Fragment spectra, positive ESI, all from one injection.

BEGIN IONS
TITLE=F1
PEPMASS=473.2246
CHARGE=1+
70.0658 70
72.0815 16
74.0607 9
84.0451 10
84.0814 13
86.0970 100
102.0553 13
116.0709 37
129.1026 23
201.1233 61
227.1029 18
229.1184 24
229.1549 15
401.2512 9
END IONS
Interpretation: C20H33N4O9+; most likely C20H32N4O9 as [M+H]+. No structure assigned. It comes off at 2.2 min.
Ranked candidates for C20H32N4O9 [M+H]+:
- CC(C)CC(NC(=O)C(N)CC(=O)O)C(=O)NC(CCC(=O)O)C(=O)N1CCCC1C(=O)O (in silico) (0.09)
- CCC(C)C(NC(=O)C(N)CC(=O)O)C(=O)NC(CCC(=O)O)C(=O)N1CCCC1C(=O)O (in silico) (0.05)
- none of these (0.86)
Peaks:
- 70.0658 = C4H8N+
- 72.0815 = C4H10N+
- 74.0607 = C3H8NO+
- 84.0451 = C4H6NO+
- 84.0814 = C5H10N+
- 86.0970 = C5H12N+
- 102.0553 = C4H8NO2+
- 116.0709 = C5H10NO2+
- 129.1026 = C6H13N2O+
- 201.1233 = C9H17N2O3+
- 227.1029 = C10H15N2O4+
- 229.1184 = C10H17N2O4+
- 229.1549 = C11H21N2O3+

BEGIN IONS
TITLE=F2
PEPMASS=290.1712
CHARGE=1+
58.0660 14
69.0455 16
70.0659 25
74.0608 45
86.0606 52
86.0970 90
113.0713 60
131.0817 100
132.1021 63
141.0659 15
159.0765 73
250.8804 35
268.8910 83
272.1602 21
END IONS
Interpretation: C12H24N3O5+; most likely C12H23N3O5 as [M+H]+. No structure assigned. It comes off at 0.8 min.
Peaks:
- 58.0660 = C3H8N+
- 69.0455 = C3H5N2+
- 70.0659 = C4H8N+
- 74.0608 = C3H8NO+
- 86.0606 = C4H8NO+
- 86.0970 = C5H12N+
- 113.0713 = C5H9N2O+
- 131.0817 = C5H11N2O2+
- 132.1021 = C6H14NO2+
- 141.0659 = C6H9N2O2+
- 159.0765 = C6H11N2O3+

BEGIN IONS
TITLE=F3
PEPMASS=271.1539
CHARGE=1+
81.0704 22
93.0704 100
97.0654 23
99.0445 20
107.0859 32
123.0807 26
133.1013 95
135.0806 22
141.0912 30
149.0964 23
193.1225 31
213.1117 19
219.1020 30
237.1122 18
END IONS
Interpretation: Ion C14H23O5+; neutral C14H22O5, RDBE 4; structure open. It comes off at 2.7 min.
Peaks:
- 81.0704 = C6H9+
- 93.0704 = C7H9+
- 97.0654 = C6H9O+
- 99.0445 = C5H7O2+
- 107.0859 = C8H11+
- 123.0807 = C8H11O+
- 133.1013 = C10H13+
- 135.0806 = C9H11O+
- 141.0912 = C8H13O2+
- 149.0964 = C10H13O+
- 193.1225 = C12H17O2+ (loss of C2H6O3)
- 219.1020 = C13H15O3+ (loss of CH8O2)
- 237.1122 = C13H17O4+ (loss of CH6O)

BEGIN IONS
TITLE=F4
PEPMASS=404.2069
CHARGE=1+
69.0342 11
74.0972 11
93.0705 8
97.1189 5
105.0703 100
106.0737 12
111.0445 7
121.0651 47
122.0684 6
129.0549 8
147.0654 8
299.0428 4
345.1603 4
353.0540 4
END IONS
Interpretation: C22H30NO6+; most likely C22H26O6 as [M+NH4]+. No structure assigned. It comes off at 4.4 min.
Ranked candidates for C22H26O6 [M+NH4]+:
- Cc1ccc(C2OC3COC(c4ccc(C)cc4)OC3C(C(O)CO)O2)cc1 (0.47)
- Cc1ccc(C2OCC(C(O)C(O)C3COC(c4ccc(C)cc4)O3)O2)cc1 (0.09)
- Cc1ccccc1C1OC2COC(c3ccccc3C)OC2C(C(O)CO)O1 (0.04)
- Cc1ccc(C2OCC(C3OC(c4ccc(C)cc4)OC3C(O)CO)O2)cc1 (0.03)
- none of these (0.37)
Peaks:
- 69.0342 = C4H5O+
- 93.0705 = C7H9+
- 105.0703 = C8H9+
- 111.0445 = C6H7O2+
- 121.0651 = C8H9O+
- 129.0549 = C6H9O3+
- 147.0654 = C6H11O4+

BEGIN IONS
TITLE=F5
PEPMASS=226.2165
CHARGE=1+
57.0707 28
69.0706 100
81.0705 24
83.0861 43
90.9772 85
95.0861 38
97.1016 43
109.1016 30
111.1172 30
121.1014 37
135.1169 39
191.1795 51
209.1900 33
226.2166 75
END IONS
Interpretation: The ion is C14H28NO+. It comes off at 5.4 min.
Peaks:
- 57.0707 = C4H9+
- 69.0706 = C5H9+
- 81.0705 = C6H9+
- 83.0861 = C6H11+
- 95.0861 = C7H11+
- 97.1016 = C7H13+
- 109.1016 = C8H13+
- 111.1172 = C8H15+
- 121.1014 = C9H13+
- 191.1795 = C14H23+ (loss of H2O + NH3)
- 209.1900 = C14H25O+ (loss of NH3)
- 226.2166 = C14H28NO+ (precursor)

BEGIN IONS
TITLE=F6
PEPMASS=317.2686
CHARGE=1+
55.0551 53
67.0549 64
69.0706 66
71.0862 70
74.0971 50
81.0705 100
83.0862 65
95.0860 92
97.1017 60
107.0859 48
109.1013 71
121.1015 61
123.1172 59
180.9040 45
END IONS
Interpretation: The ion is C18H37O4+. Class: Fatty Acyls. It comes off at 5.1 min.
Peaks:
- 55.0551 = C4H7+
- 67.0549 = C5H7+
- 69.0706 = C5H9+
- 71.0862 = C5H11+
- 81.0705 = C6H9+
- 83.0862 = C6H11+
- 95.0860 = C7H11+
- 97.1017 = C7H13+
- 107.0859 = C8H11+
- 109.1013 = C8H13+
- 121.1015 = C9H13+
- 123.1172 = C9H15+

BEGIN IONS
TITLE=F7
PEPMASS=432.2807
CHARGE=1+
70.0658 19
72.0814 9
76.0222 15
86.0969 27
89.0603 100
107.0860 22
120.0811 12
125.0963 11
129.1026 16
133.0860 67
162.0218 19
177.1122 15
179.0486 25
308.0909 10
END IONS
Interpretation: The ion is C18H42NO10+. It comes off at 2.5 min.
Peaks:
- 89.0603 = C4H9O2+
- 107.0860 = C8H11+
- 125.0963 = C8H13O+
- 133.0860 = C6H13O3+
- 177.1122 = C8H17O4+

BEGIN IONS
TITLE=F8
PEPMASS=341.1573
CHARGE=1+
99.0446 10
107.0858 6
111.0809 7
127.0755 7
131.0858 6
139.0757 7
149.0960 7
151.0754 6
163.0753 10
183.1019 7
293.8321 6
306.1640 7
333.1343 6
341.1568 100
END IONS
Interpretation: C15H26NaO7+; most likely C15H26O7 as [M+Na]+. No structure assigned. Another ion of the same compound would help confirm this. It comes off at 3.0 min.
Peaks:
- 99.0446 = C5H7O2+
- 107.0858 = C8H11+
- 111.0809 = C7H11O+
- 127.0755 = C7H11O2+
- 131.0858 = C10H11+
- 139.0757 = C8H11O2+
- 149.0960 = C10H13O+
- 151.0754 = C9H11O2+
- 163.0753 = C10H11O2+
- 183.1019 = C10H15O3+
- 341.1568 = C15H26NaO7+ (precursor)

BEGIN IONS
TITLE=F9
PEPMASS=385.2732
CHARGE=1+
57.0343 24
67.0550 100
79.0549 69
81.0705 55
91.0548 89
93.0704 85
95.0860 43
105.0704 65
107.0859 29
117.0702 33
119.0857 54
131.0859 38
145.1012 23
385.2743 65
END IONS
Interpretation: The ion is C25H37O3+. It comes off at 5.0 min.
Peaks:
- 57.0343 = C3H5O+
- 67.0550 = C5H7+
- 79.0549 = C6H7+
- 81.0705 = C6H9+
- 91.0548 = C7H7+
- 93.0704 = C7H9+
- 95.0860 = C7H11+
- 105.0704 = C8H9+
- 107.0859 = C8H11+
- 117.0702 = C9H9+
- 119.0857 = C9H11+
- 131.0859 = C10H11+
- 145.1012 = C11H13+
- 385.2743 = C25H37O3+ (precursor)

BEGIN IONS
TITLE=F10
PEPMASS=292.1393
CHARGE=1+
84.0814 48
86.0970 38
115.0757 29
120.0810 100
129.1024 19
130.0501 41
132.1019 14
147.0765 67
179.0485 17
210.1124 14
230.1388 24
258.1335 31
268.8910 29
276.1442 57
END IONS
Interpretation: The ion is C12H22NO7+. It comes off at 0.4 min.
Peaks:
- 84.0814 = C5H10N+
- 86.0970 = C5H12N+
- 115.0757 = C6H11O2+
- 120.0810 = C8H10N+
- 130.0501 = C5H8NO3+
- 132.1019 = C6H14NO2+
- 210.1124 = C11H16NO3+ (loss of CH6O4)
- 230.1388 = C11H20NO4+ (loss of CH2O3)

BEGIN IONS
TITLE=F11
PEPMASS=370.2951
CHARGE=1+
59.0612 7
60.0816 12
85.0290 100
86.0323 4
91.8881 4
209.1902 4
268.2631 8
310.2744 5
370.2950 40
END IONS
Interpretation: acylcarnitine; CAR 14:1; C21H39NO4; [M+H]+. The chain is known only by its carbons and double bonds. It comes off at 4.7 min.
Peaks:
- 60.0816 = C3H10N+
- 85.0290 = C4H5O2+
- 209.1902 = C14H25O+
- 310.2744 = C19H36NO2+ (loss of C2H4O2)
- 370.2950 = C21H40NO4+ (precursor)

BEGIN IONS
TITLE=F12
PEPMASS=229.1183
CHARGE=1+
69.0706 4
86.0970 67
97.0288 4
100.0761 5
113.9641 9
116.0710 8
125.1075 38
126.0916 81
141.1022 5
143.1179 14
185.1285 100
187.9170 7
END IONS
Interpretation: The ion is C10H17N2O4+. Class: Carboxylic acids and derivatives. It comes off at 0.7 min.
Peaks:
- 69.0706 = C5H9+
- 86.0970 = C5H12N+
- 97.0288 = C5H5O2+
- 100.0761 = C5H10NO+
- 116.0710 = C5H10NO2+
- 125.1075 = C7H13N2+
- 126.0916 = C7H12NO+
- 141.1022 = C7H13N2O+ (loss of C3H4O3)
- 143.1179 = C7H15N2O+ (loss of C3H2O3)
- 185.1285 = C9H17N2O2+ (loss of CO2)

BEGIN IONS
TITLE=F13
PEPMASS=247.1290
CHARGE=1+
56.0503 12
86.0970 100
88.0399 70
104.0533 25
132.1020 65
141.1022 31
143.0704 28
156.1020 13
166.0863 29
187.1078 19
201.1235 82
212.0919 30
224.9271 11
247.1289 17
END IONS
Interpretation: Tentative: aspartylleucine (C10H18N2O5, [M+H]+), CC(C)CC(NC(=O)C(N)CC(=O)O)C(=O)O, or a close isomer. It comes off at 0.6 min.
Peaks:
- 56.0503 = C3H6N+
- 86.0970 = C5H12N+
- 88.0399 = C3H6NO2+
- 132.1020 = C6H14NO2+
- 141.1022 = C7H13N2O+
- 156.1020 = C8H14NO2+ (loss of C2H5NO3)
- 166.0863 = C9H12NO2+ (loss of CH7NO3)
- 187.1078 = C8H15N2O3+ (loss of C2H4O2)
- 201.1235 = C9H17N2O3+ (loss of CH2O2)
- 212.0919 = C10H14NO4+ (loss of H2O + NH3)
- 247.1289 = C10H19N2O5+ (precursor)

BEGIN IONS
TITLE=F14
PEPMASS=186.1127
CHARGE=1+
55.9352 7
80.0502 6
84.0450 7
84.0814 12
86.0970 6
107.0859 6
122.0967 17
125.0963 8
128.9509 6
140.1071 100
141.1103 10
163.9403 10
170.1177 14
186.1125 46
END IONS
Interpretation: The ion is C9H16NO3+. May be an in-source fragment. It comes off at 2.6 min.
Peaks:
- 80.0502 = C5H6N+
- 84.0450 = C4H6NO+
- 84.0814 = C5H10N+
- 86.0970 = C5H12N+
- 107.0859 = C8H11+ (loss of CH5NO3)
- 122.0967 = C8H12N+ (loss of CH2O2 + H2O)
- 125.0963 = C8H13O+ (loss of CH3NO2)
- 140.1071 = C8H14NO+ (loss of CH2O2)
- 186.1125 = C9H16NO3+ (precursor)

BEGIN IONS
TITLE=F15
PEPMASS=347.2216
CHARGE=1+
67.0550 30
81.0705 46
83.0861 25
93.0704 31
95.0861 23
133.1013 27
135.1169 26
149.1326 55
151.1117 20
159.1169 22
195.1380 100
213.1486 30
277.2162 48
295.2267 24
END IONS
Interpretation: The ion is C21H31O4+. It comes off at 3.8 min.
Peaks:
- 67.0550 = C5H7+
- 81.0705 = C6H9+
- 83.0861 = C6H11+
- 93.0704 = C7H9+
- 95.0861 = C7H11+
- 133.1013 = C10H13+
- 135.1169 = C10H15+
- 149.1326 = C11H17+
- 151.1117 = C10H15O+
- 159.1169 = C12H15+
- 195.1380 = C12H19O2+
- 213.1486 = C12H21O3+
- 277.2162 = C18H29O2+ (loss of C3H2O2)

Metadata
Organism: Homo sapiens
Instrument: Q Exactive
Study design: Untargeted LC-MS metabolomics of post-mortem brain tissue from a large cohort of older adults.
Material: brain tissue
Data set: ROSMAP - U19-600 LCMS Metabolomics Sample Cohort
Tags: brain
